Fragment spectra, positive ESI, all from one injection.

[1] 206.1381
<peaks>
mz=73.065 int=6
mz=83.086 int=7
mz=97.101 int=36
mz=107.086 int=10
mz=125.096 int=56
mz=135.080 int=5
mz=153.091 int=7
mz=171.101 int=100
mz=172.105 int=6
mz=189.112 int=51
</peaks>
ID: Ion C9H20NO4+, likely [M+NH4]+ of C9H16O4; structure open. Likely class: Fatty Acyls. RT 479 s.
Ranked candidates for C9H16O4 [M+NH4]+: Azelaic acid, O=C(O)CCCCCCCC(=O)O, p=36% | something else, p=64%
Peak assignments: m/z 189.112 C9H17O4+ loss of NH3 | m/z 171.101 C9H15O3+ loss of H2O + NH3 | m/z 153.091 C9H13O2+ loss of 2 H2O + NH3 | m/z 135.080 C9H11O+ loss of H9NO3 | m/z 125.096 C8H13O+ loss of CH7NO3 | m/z 107.086 C8H11+ loss of CH9NO4 | m/z 97.101 C7H13+ | m/z 83.086 C6H11+ | m/z 73.065 C4H9O+

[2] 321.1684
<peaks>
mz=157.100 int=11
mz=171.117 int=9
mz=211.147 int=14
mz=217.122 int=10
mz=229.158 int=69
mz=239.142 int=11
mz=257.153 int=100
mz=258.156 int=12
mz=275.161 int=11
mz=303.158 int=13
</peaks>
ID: Ion C18H25O5+, likely [M+H]+ of C18H24O5; structure open. RT 477 s.
Peak assignments: m/z 303.158 C18H23O4+ loss of H2O | m/z 257.153 C17H21O2+ loss of CH2O2 + H2O | m/z 239.142 C17H19O+ loss of CH6O4 | m/z 229.158 C16H21O+ loss of C2H4O4 | m/z 217.122 C14H17O2+ | m/z 211.147 C16H19+ | m/z 171.117 C13H15+ | m/z 157.100 C12H13+

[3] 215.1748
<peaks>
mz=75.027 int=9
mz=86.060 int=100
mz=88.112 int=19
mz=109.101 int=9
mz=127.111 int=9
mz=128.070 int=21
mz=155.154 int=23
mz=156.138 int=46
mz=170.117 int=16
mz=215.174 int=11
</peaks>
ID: Ion formula C11H23N2O2+; adduct and structure open. Likely class: Carboxylic acids and derivatives. RT 457 s.
Peak assignments: m/z 215.174 C11H23N2O2+ precursor | m/z 170.117 C9H16NO2+ loss of C2H7N | m/z 156.138 C9H18NO+ loss of C2H5NO | m/z 155.154 C9H19N2+ loss of C2H4O2 | m/z 128.070 C6H10NO2+ loss of C5H13N | m/z 127.111 C8H15O+ loss of C3H8N2O | m/z 109.101 C8H13+ | m/z 88.112 C5H14N+ | m/z 86.060 C4H8NO+

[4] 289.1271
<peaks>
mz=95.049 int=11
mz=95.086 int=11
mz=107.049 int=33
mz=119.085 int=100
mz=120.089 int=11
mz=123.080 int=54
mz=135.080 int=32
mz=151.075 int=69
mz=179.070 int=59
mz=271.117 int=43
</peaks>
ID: Ion C13H21O7+, likely [M+H]+ of C13H20O7; structure open. RT 432 s.
Peak assignments: m/z 271.117 C13H19O6+ loss of H2O | m/z 179.070 C10H11O3+ | m/z 151.075 C9H11O2+ | m/z 135.080 C9H11O+ | m/z 123.080 C8H11O+ | m/z 119.085 C9H11+ | m/z 107.049 C7H7O+ | m/z 95.086 C7H11+ | m/z 95.049 C6H7O+

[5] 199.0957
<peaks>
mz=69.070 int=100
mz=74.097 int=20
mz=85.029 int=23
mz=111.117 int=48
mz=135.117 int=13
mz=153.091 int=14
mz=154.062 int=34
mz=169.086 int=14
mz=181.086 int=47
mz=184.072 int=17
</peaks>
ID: Ion C10H15O4+, likely [M+H]+ of C10H14O4; structure open. RT 455 s.
Peak assignments: m/z 184.072 C9H12O4+• | m/z 181.086 C10H13O3+ loss of H2O | m/z 169.086 C9H13O3+ loss of CH2O | m/z 154.062 C8H10O3+• | m/z 153.091 C9H13O2+ loss of CH2O2 | m/z 111.117 C8H15+ loss of C2O4 | m/z 85.029 C4H5O2+ | m/z 69.070 C5H9+

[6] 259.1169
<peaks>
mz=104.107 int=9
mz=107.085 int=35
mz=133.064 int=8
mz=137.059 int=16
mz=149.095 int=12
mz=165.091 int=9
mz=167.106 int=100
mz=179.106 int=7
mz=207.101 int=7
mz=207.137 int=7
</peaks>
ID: Ion C12H19O6+, likely [M+H]+ of C12H18O6; structure open. RT 471 s.
Ranked candidates for C12H18O6 [M+H]+: CC1(C(=O)O)CC(C)(C(=O)O)CC(C)(C(=O)O)C1, p=39% | something else, p=61%
Peak assignments: m/z 179.106 C11H15O2+ loss of CH4O4 | m/z 167.106 C10H15O2+ loss of C2H4O4 | m/z 165.091 C10H13O2+ loss of C2H6O4 | m/z 149.095 C10H13O+ | m/z 137.059 C8H9O2+ | m/z 133.064 C9H9O+ | m/z 107.085 C8H11+

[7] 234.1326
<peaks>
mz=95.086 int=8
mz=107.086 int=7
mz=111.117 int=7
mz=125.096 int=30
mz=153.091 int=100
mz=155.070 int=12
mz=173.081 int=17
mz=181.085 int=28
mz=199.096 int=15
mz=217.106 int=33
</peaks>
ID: Ion formula C10H20NO5+; adduct and structure open. RT 451 s.
Peak assignments: m/z 217.106 C10H17O5+ loss of NH3 | m/z 199.096 C10H15O4+ loss of H2O + NH3 | m/z 181.085 C10H13O3+ loss of 2 H2O + NH3 | m/z 173.081 C8H13O4+ loss of C2H7NO | m/z 155.070 C8H11O3+ loss of C2H9NO2 | m/z 153.091 C9H13O2+ loss of CH7NO3 | m/z 125.096 C8H13O+ | m/z 111.117 C8H15+ | m/z 107.086 C8H11+ | m/z 95.086 C7H11+

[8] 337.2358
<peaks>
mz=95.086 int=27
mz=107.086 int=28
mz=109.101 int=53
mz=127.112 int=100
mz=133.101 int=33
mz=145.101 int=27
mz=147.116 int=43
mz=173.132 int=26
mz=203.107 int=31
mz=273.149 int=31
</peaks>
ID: Ion formula C20H33O4+; adduct and structure open. RT 478 s.
Peak assignments: m/z 173.132 C13H17+ | m/z 147.116 C11H15+ | m/z 145.101 C11H13+ | m/z 133.101 C10H13+ | m/z 127.112 C8H15O+ | m/z 109.101 C8H13+ | m/z 107.086 C8H11+ | m/z 95.086 C7H11+

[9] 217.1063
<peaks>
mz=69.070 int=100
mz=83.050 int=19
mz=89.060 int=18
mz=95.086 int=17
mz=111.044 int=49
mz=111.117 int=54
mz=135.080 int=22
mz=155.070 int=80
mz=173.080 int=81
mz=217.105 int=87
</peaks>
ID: Unassigned. RT 474 s.

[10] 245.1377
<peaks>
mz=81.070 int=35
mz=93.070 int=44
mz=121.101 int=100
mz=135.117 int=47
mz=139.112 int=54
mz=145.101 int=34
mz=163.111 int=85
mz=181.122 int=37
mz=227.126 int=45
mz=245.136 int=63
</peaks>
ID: No confident match or formula. RT 479 s.

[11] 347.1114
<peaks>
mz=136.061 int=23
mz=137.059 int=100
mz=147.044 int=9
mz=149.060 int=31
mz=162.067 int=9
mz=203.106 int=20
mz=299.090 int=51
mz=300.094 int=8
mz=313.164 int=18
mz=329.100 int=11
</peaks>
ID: Ion formula C18H19O7+; adduct and structure open. RT 455 s.
Peak assignments: m/z 299.090 C17H15O5+ loss of CH4O2 | m/z 203.106 C13H15O2+ | m/z 149.060 C9H9O2+ | m/z 147.044 C9H7O2+ | m/z 137.059 C8H9O2+

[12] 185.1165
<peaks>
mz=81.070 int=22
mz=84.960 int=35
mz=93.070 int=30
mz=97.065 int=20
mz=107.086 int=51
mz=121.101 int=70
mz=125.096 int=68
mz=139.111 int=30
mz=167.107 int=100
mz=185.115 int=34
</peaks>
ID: Ion formula C10H17O3+; adduct and structure open. RT 462 s.
Peak assignments: m/z 185.115 C10H17O3+ precursor | m/z 167.107 C10H15O2+ loss of H2O | m/z 139.111 C9H15O+ loss of CH2O2 | m/z 125.096 C8H13O+ loss of C2H4O2 | m/z 121.101 C9H13+ loss of CH2O2 + H2O | m/z 107.086 C8H11+ loss of C2H6O3 | m/z 97.065 C6H9O+ loss of C4H8O2 | m/z 93.070 C7H9+ loss of C3H8O3 | m/z 81.070 C6H9+

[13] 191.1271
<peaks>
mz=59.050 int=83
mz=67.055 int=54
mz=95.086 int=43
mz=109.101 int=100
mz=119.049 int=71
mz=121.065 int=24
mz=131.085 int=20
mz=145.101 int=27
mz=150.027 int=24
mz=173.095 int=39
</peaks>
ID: Ion formula C9H19O4+; adduct and structure open. RT 430 s.
Peak assignments: m/z 121.065 C8H9O+ loss of CH10O3 | m/z 109.101 C8H13+ loss of CH6O4 | m/z 95.086 C7H11+ loss of C2H8O4 | m/z 67.055 C5H7+ | m/z 59.050 C3H7O+

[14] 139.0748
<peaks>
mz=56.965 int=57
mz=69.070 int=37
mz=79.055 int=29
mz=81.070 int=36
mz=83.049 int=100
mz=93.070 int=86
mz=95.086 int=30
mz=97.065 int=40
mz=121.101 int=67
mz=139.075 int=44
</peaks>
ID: Ion formula C8H11O2+; adduct and structure open. RT 463 s.
Peak assignments: m/z 139.075 C8H11O2+ precursor | m/z 97.065 C6H9O+ loss of C2H2O | m/z 95.086 C7H11+ loss of CO2 | m/z 93.070 C7H9+ loss of CH2O2 | m/z 83.049 C5H7O+ loss of C3H4O | m/z 81.070 C6H9+ loss of C2H2O2 | m/z 79.055 C6H7+ loss of C2H4O2 | m/z 69.070 C5H9+ loss of C3H2O2

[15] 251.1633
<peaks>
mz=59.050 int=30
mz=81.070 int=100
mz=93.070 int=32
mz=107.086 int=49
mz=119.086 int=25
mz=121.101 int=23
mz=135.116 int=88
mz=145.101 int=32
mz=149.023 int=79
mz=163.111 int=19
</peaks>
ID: Ion C15H23O3+, likely [M+H]+ of C15H22O3; structure open. RT 464 s.
Peak assignments: m/z 163.111 C11H15O+ loss of C4H8O2 | m/z 145.101 C11H13+ | m/z 135.116 C10H15+ | m/z 121.101 C9H13+ | m/z 119.086 C9H11+ | m/z 107.086 C8H11+ | m/z 93.070 C7H9+ | m/z 81.070 C6H9+ | m/z 59.050 C3H7O+

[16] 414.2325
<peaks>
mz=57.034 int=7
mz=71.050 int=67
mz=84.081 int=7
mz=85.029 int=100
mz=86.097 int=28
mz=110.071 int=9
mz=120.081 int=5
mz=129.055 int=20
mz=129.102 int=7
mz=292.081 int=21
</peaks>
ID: Ion formula C17H36NO10+; adduct and structure open. Likely class: Fatty Acyls. RT 435 s.
Peak assignments: m/z 129.055 C6H9O3+ | m/z 85.029 C4H5O2+ | m/z 71.050 C4H7O+ | m/z 57.034 C3H5O+

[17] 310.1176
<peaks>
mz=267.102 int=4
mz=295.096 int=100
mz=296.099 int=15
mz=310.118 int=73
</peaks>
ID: The ion is best explained as C17H16N3O3+. RT 445 s.
Peak assignments: m/z 310.118 C17H16N3O3+ precursor | m/z 295.096 C16H13N3O3+•

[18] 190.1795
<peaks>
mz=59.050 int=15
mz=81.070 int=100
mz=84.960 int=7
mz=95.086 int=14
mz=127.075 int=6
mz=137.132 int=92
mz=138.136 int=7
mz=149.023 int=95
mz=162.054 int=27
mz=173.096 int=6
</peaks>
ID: Ion C10H24NO2+, likely [M+NH4]+ of C10H20O2; structure open. RT 451 s.
Ranked candidates for C10H20O2 [M+NH4]+: Terpin, CC1(O)CCC(C(C)(C)O)CC1, p=47% | P-Menthane-3,8-diol, CC1CCC(C(C)(C)O)C(O)C1, p=18% | hydroxymenthol, CC(C)C1CC(O)C(C)CC1O, p=8% | 2-(2-hydroxypropan-2-yl)-1-methylcyclohexan-1-ol, CC(C)(O)C1CCCCC1(C)O, p=6% | something else, p=21%
Peak assignments: m/z 137.132 C10H17+ loss of 2 H2O + NH3 | m/z 95.086 C7H11+ loss of C3H13NO2 | m/z 81.070 C6H9+ | m/z 59.050 C3H7O+

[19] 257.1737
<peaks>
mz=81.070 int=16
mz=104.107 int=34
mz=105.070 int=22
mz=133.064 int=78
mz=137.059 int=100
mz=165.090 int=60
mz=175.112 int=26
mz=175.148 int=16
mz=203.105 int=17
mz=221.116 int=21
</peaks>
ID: Ion C14H25O4+, likely [M+H]+ of C14H24O4; structure open. RT 467 s.
Peak assignments: m/z 175.148 C13H19+ loss of CH6O4 | m/z 175.112 C12H15O+ loss of C2H10O3 | m/z 137.059 C8H9O2+ | m/z 133.064 C9H9O+ | m/z 105.070 C8H9+ | m/z 81.070 C6H9+

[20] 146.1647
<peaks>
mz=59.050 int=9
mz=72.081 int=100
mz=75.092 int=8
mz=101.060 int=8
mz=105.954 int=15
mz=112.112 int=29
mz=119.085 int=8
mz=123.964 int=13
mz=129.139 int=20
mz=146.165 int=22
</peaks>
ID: Ion C7H20N3+, likely [M+H]+ of C7H19N3; structure open. Likely class: Organonitrogen compounds. RT 447 s.
Ranked candidates for C7H19N3 [M+H]+: spermidine, NCCCCNCCCN, p=22% | something else, p=78%
Peak assignments: m/z 146.165 C7H20N3+ precursor | m/z 129.139 C7H17N2+ loss of NH3 | m/z 75.092 C3H11N2+ loss of C4H9N | m/z 72.081 C4H10N+ loss of C3H10N2

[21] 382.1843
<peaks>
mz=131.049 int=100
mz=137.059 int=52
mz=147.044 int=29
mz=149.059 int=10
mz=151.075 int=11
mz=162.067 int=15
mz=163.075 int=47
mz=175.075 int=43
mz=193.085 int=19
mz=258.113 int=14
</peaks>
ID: Ion C19H28NO7+, likely [M+NH4]+ of C19H24O7; structure open. RT 462 s.
Ranked candidates for C19H24O7 [M+NH4]+: COc1cc(C(O)C(CO)Oc2ccc(CCCO)cc2O)ccc1O, p=21% | something else, p=79%
Peak assignments: m/z 193.085 C11H13O3+ | m/z 175.075 C11H11O2+ | m/z 163.075 C10H11O2+ | m/z 162.067 C10H10O2+• | m/z 151.075 C9H11O2+ | m/z 149.059 C9H9O2+ | m/z 147.044 C9H7O2+ | m/z 137.059 C8H9O2+ | m/z 131.049 C9H7O+

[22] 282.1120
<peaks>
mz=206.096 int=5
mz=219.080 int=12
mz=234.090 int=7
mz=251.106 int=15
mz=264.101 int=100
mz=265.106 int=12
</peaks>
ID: Ion C17H16NO3+, likely [M+H]+ of C17H15NO3; structure open. RT 437 s.
Ranked candidates for C17H15NO3 [M+H]+: Noroliveroline, OC1c2ccccc2-c2c3c(cc4c2C1NCC4)OCO3, p=22% | ON1CCc2cc3c(c4c2C1Cc1ccccc1-4)OCO3 (in silico), p=7% | CC1(O)c2ccccc2C2NC(=O)OC2c2ccccc21, p=6% | OC(c1ccccc1)C1NC=Cc2cc3c(cc21)OCO3 (in silico), p=3% | something else, p=62%
Peak assignments: m/z 264.101 C17H14NO2+ loss of H2O | m/z 234.090 C16H12NO+ loss of CH4O2 | m/z 219.080 C16H11O+ loss of CH5NO2 | m/z 206.096 C15H12N+ loss of C2H4O3

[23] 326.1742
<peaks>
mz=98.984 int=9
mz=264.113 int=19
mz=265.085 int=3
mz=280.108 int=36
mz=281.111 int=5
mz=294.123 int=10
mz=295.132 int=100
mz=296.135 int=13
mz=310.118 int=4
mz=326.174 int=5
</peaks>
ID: Ion formula C20H24NO3+; adduct and structure open. RT 458 s.
Peak assignments: m/z 326.174 C20H24NO3+ precursor | m/z 295.132 C19H19O3+ loss of CH5N | m/z 280.108 C18H16O3+• | m/z 264.113 C18H16O2+•

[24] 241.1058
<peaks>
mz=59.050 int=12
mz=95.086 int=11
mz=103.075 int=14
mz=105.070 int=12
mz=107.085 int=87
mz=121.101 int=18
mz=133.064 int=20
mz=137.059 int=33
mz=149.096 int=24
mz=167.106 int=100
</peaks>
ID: Ion C12H17O5+, likely [M+H]+ of C12H16O5; structure open. RT 470 s.
Peak assignments: m/z 167.106 C10H15O2+ loss of C2H2O3 | m/z 149.096 C10H13O+ loss of C2H4O4 | m/z 137.059 C8H9O2+ | m/z 133.064 C9H9O+ | m/z 121.101 C9H13+ | m/z 107.085 C8H11+ | m/z 105.070 C8H9+ | m/z 103.075 C5H11O2+ | m/z 95.086 C7H11+ | m/z 59.050 C3H7O+

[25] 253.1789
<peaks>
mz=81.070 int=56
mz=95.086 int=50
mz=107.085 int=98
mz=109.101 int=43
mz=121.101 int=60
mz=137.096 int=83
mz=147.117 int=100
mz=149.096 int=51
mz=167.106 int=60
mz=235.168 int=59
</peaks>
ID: Level 3: related to the [M+H-H2O]+ ion of 5-hydroxyculmorin, CC1(C)C(O)CCC2(C)C3C(O)CC2(C)C(O)C31, with +O (+15.9949 Da). That gives C15H25O3+. The link is tentative. RT 475 s.
Peak assignments: m/z 235.168 C15H23O2+ loss of H2O | m/z 149.096 C10H13O+ | m/z 147.117 C11H15+ | m/z 137.096 C9H13O+ | m/z 121.101 C9H13+ | m/z 109.101 C8H13+ | m/z 107.085 C8H11+ | m/z 95.086 C7H11+ | m/z 81.070 C6H9+

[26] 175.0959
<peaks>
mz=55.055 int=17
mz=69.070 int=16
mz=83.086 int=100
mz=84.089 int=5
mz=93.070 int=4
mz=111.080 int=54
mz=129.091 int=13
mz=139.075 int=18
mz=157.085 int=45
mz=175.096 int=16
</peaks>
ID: Ion formula C8H15O4+; adduct and structure open. Likely class: Fatty Acyls. RT 462 s.
Peak assignments: m/z 175.096 C8H15O4+ precursor | m/z 157.085 C8H13O3+ loss of H2O | m/z 139.075 C8H11O2+ loss of 2 H2O | m/z 129.091 C7H13O2+ loss of CH2O2 | m/z 111.080 C7H11O+ loss of CH2O2 + H2O | m/z 93.070 C7H9+ loss of CH6O4 | m/z 83.086 C6H11+ loss of C2H4O4 | m/z 69.070 C5H9+ | m/z 55.055 C4H7+

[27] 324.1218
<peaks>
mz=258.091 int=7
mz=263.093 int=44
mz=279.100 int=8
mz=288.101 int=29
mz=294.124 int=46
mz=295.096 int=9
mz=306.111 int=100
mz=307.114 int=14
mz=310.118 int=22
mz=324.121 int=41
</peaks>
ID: Ion formula C19H18NO4+; adduct and structure open. RT 443 s.
Peak assignments: m/z 324.121 C19H18NO4+ precursor | m/z 306.111 C19H16NO3+ loss of H2O | m/z 295.096 C18H15O4+ loss of CH3N | m/z 288.101 C19H14NO2+ loss of 2 H2O | m/z 263.093 C17H13NO2+• | m/z 258.091 C18H12NO+ loss of CH6O3

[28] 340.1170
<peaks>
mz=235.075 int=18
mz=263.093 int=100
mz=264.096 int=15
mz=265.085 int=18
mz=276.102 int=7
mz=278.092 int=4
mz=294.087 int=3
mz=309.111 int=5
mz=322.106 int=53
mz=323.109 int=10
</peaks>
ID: Ion C19H18NO5+, likely [M+H]+ of C19H17NO5; structure open. RT 462 s.
Ranked candidates for C19H17NO5 [M+H]+: COC(=O)N1CCc2cc3c(c4c2C1C(O)c1ccccc1-4)OCO3 (in silico), p=11% | COc1ccc2c(c1)C(O)C1c3c(cc4c(c3-2)OCO4)CCN1C=O (in silico), p=3% | something else, p=86%
Peak assignments: m/z 322.106 C19H16NO4+ loss of H2O | m/z 276.102 C18H14NO2+ loss of CH2O2 + H2O | m/z 265.085 C17H13O3+ loss of C2H5NO2 | m/z 263.093 C17H13NO2+• | m/z 235.075 C16H11O2+

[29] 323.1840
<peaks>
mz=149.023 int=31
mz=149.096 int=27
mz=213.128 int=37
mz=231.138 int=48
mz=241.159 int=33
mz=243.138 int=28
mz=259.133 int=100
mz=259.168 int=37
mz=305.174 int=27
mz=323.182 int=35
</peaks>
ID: Ion formula C18H27O5+; adduct and structure open. RT 476 s.
Peak assignments: m/z 323.182 C18H27O5+ precursor | m/z 305.174 C18H25O4+ loss of H2O | m/z 259.168 C17H23O2+ loss of CH2O2 + H2O | m/z 259.133 C16H19O3+ loss of C2H8O2 | m/z 243.138 C16H19O2+ loss of C2H8O3 | m/z 241.159 C17H21O+ loss of CH6O4 | m/z 231.138 C15H19O2+ loss of C3H8O3 | m/z 213.128 C15H17O+ | m/z 149.096 C10H13O+ | m/z 149.023 C8H5O3+

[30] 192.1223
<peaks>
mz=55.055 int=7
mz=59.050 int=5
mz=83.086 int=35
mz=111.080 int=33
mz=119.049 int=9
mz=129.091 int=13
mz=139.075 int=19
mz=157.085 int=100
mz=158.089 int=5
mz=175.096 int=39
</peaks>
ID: Ion C8H18NO4+, likely [M+NH4]+ of C8H14O4; structure open. RT 462 s.
Peak assignments: m/z 175.096 C8H15O4+ loss of NH3 | m/z 157.085 C8H13O3+ loss of H2O + NH3 | m/z 139.075 C8H11O2+ loss of 2 H2O + NH3 | m/z 129.091 C7H13O2+ loss of CH5NO2 | m/z 111.080 C7H11O+ loss of CH7NO3 | m/z 83.086 C6H11+ | m/z 59.050 C3H7O+ | m/z 55.055 C4H7+

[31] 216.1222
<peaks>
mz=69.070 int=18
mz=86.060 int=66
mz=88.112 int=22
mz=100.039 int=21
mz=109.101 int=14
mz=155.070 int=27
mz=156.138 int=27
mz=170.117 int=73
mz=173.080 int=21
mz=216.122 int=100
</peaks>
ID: Ion C10H18NO4+, likely [M+H]+ of C10H17NO4; structure open. RT 461 s.
Peak assignments: m/z 216.122 C10H18NO4+ precursor | m/z 173.080 C8H13O4+ loss of C2H5N | m/z 170.117 C9H16NO2+ loss of CH2O2 | m/z 155.070 C8H11O3+ loss of C2H7NO | m/z 109.101 C8H13+ | m/z 100.039 C4H6NO2+ | m/z 88.112 C5H14N+ | m/z 86.060 C4H8NO+ | m/z 69.070 C5H9+

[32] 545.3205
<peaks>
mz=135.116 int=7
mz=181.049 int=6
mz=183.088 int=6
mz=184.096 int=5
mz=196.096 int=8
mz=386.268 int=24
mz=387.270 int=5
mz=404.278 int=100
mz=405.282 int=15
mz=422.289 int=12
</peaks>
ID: Unassigned. RT 481 s.

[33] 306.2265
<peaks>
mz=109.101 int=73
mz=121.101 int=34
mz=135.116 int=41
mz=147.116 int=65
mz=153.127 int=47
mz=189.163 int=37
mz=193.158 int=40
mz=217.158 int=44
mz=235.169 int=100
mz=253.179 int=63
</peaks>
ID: Ion C15H32NO5+, likely [M+NH4]+ of C15H28O5; structure open. RT 467 s.
Peak assignments: m/z 253.179 C15H25O3+ loss of 2 H2O + NH3 | m/z 235.169 C15H23O2+ loss of H9NO3 | m/z 217.158 C15H21O+ loss of H11NO4 | m/z 193.158 C13H21O+ | m/z 189.163 C14H21+ | m/z 153.127 C10H17O+ | m/z 147.116 C11H15+ | m/z 135.116 C10H15+ | m/z 121.101 C9H13+ | m/z 109.101 C8H13+

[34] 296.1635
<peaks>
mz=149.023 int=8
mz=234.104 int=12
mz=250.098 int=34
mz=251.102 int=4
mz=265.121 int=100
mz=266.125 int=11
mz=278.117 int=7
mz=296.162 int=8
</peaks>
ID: Level 2: Nuciferine | C19H21NO2 | [M+H]+ | c12c(OC)c(OC)cc3c1C(Cc1ccccc1-2)N(C)CC3. (Aporphines). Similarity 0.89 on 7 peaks. RT 452 s.
Peak assignments: m/z 296.162 C19H22NO2+ precursor | m/z 265.121 C18H17O2+ loss of CH5N | m/z 250.098 C17H14O2+• | m/z 234.104 C17H14O+•

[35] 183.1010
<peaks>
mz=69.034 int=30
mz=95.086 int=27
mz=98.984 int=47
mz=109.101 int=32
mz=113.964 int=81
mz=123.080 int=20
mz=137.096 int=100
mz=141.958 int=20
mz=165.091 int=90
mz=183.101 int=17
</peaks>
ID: Ion C10H15O3+, likely [M+H]+ of C10H14O3; structure open. RT 481 s.
Peak assignments: m/z 183.101 C10H15O3+ precursor | m/z 165.091 C10H13O2+ loss of H2O | m/z 137.096 C9H13O+ loss of CH2O2 | m/z 123.080 C8H11O+ loss of C2H4O2 | m/z 109.101 C8H13+ loss of C2H2O3 | m/z 95.086 C7H11+ loss of C3H4O3 | m/z 69.034 C4H5O+

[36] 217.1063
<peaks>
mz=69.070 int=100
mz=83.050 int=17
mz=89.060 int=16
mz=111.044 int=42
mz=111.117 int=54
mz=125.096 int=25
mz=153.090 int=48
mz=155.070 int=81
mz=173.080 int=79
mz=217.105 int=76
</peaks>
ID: No confident match or formula. RT 452 s.

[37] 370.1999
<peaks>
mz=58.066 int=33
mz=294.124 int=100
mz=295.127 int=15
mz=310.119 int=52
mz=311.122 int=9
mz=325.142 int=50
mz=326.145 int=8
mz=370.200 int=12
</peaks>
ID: Ion C22H28NO4+, likely [M]+ of C22H28NO4; structure open. Likely class: 6,6a-secoaporphines. RT 443 s.
Ranked candidates: COc1cc2ccc3c(CCN(C)C)cc(OC)c(OC)c3c2cc1OC as [M+H]+, p=7% | N-Methylglaucine, COc1cc2c(cc1OC)-c1c(OC)c(OC)cc3c1C(C2)[N+](C)(C)CC3 as [M]+, p=6% | O,O'-Dimethylmagnoflorine, COc1ccc2c(c1OC)-c1c(OC)c(OC)cc3c1C(C2)[N+](C)(C)CC3 as [M]+, p=4% | something else, p=83%
Peak assignments: m/z 370.200 C22H28NO4+ precursor | m/z 310.119 C19H18O4+• | m/z 294.124 C19H18O3+• | m/z 58.066 C3H8N+

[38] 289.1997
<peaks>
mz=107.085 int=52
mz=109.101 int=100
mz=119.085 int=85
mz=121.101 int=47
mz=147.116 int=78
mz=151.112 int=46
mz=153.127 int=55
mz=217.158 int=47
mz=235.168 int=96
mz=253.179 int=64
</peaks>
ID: Ion C15H29O5+, likely [M+H]+ of C15H28O5; structure open. RT 466 s.
Peak assignments: m/z 253.179 C15H25O3+ loss of 2 H2O | m/z 235.168 C15H23O2+ loss of 3 H2O | m/z 217.158 C15H21O+ loss of H8O4 | m/z 153.127 C10H17O+ | m/z 151.112 C10H15O+ | m/z 147.116 C11H15+ | m/z 121.101 C9H13+ | m/z 119.085 C9H11+ | m/z 109.101 C8H13+ | m/z 107.085 C8H11+

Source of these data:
Listed for the study as a whole: Bacteria, Fungi
MS platform: Q Exactive Plus
Run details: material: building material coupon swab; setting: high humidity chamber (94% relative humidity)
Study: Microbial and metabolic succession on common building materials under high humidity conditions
